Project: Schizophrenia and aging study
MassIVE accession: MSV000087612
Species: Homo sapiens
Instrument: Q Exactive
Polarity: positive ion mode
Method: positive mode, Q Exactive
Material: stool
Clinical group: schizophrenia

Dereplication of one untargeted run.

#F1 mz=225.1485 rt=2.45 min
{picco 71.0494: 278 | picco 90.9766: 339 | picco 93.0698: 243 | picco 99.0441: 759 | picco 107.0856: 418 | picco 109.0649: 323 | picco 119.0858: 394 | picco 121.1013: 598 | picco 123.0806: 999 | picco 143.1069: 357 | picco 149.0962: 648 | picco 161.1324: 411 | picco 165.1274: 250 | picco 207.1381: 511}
Composition C13H21O3+; not identified further. (p = 1.00).
Peaks:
- 71.0494 C4H7O+
- 93.0698 C7H9+
- 99.0441 C5H7O2+
- 107.0856 C8H11+
- 109.0649 C7H9O+
- 119.0858 C9H11+
- 121.1013 C9H13+
- 123.0806 C8H11O+
- 143.1069 C8H15O2+ (C5H6O lost)
- 149.0962 C10H13O+ (C3H8O2 lost)
- 161.1324 C12H17+ (CH2O2 + H2O lost)
- 165.1274 C11H17O+ (C2H4O2 lost)
- 207.1381 C13H19O2+ (H2O lost)

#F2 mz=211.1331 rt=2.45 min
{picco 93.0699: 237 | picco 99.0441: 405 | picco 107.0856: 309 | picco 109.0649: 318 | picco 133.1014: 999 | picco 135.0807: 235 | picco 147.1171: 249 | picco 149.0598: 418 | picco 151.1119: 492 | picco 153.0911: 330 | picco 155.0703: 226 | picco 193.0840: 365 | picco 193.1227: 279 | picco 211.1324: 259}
Ion C12H19O3+, likely [M+H]+ of C12H18O3; structure open. (p = 0.93).
Peaks:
- 93.0699 C7H9+
- 99.0441 C5H7O2+
- 107.0856 C8H11+
- 109.0649 C7H9O+
- 133.1014 C10H13+ (C2H6O3 lost)
- 135.0807 C9H11O+ (C3H8O2 lost)
- 147.1171 C11H15+ (CH2O2 + H2O lost)
- 149.0598 C9H9O2+ (C3H10O lost)
- 151.1119 C10H15O+ (C2H4O2 lost)
- 153.0911 C9H13O2+ (C3H6O lost)
- 155.0703 C8H11O3+ (C4H8 lost)
- 193.1227 C12H17O2+ (H2O lost)
- 211.1324 C12H19O3+ precursor

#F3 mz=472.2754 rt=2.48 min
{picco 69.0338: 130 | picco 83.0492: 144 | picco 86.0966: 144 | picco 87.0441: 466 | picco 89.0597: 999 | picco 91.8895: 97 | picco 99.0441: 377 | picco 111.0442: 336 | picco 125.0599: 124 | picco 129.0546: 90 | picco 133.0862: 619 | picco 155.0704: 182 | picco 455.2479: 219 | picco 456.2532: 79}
Ion C20H42NO11+, likely [M+NH4]+ of C20H38O11; structure open. (p = 0.95).
Peaks:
- 69.0338 C4H5O+
- 83.0492 C5H7O+
- 87.0441 C4H7O2+
- 89.0597 C4H9O2+
- 99.0441 C5H7O2+
- 111.0442 C6H7O2+
- 125.0599 C7H9O2+
- 129.0546 C6H9O3+
- 133.0862 C6H13O3+
- 155.0704 C8H11O3+
- 455.2479 C20H39O11+ (NH3 lost)
Candidates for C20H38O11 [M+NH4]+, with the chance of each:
- OCCOCCOCCOCCOC1COC2C(OCCOCCOCCO)COC12 (in silico) (0.12)
- OCCOCCOCCOCCOC=COC=COCCOCCOCCOCCO (in silico) (0.03)
- other (0.85)

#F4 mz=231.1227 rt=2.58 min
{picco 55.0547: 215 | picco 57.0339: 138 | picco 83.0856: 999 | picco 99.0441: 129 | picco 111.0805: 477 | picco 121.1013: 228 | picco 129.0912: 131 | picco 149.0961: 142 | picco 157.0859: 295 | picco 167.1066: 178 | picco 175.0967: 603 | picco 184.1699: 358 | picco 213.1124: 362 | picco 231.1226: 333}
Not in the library, but it fragments like Suberyl glycine (O=C(O)CCCCCCC(=O)NCC(=O)O) offset by -0.9952 = +CH -N. Likely C11H18O5, observed as [M+H]+. Treat the relationship as a lead only.
Peaks:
- 55.0547 C4H7+
- 83.0856 C6H11+
- 111.0805 C7H11O+
- 129.0912 C7H13O2+
- 149.0961 C10H13O+ (CH6O4 lost)
- 157.0859 C8H13O3+ (C3H6O2 lost)
- 167.1066 C10H15O2+ (CH2O2 + H2O lost)
- 175.0967 C8H15O4+ (C3H4O lost)
- 213.1124 C11H17O4+ (H2O lost)
- 231.1226 C11H19O5+ precursor

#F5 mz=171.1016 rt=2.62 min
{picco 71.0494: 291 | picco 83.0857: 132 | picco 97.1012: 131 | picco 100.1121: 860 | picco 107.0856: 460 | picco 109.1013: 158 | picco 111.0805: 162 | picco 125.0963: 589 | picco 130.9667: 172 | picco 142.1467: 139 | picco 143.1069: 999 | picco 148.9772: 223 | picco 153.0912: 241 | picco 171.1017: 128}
Ion C9H15O3+, likely [M+H]+ of C9H14O3; structure open. (p = 0.94).
Peaks:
- 71.0494 C4H7O+
- 83.0857 C6H11+ (C3H4O3 lost)
- 97.1012 C7H13+ (C2H2O3 lost)
- 107.0856 C8H11+ (CH2O2 + H2O lost)
- 109.1013 C8H13+ (CH2O3 lost)
- 111.0805 C7H11O+ (C2H4O2 lost)
- 125.0963 C8H13O+ (CH2O2 lost)
- 143.1069 C8H15O2+ (CO lost)
- 153.0912 C9H13O2+ (H2O lost)
- 171.1017 C9H15O3+ precursor
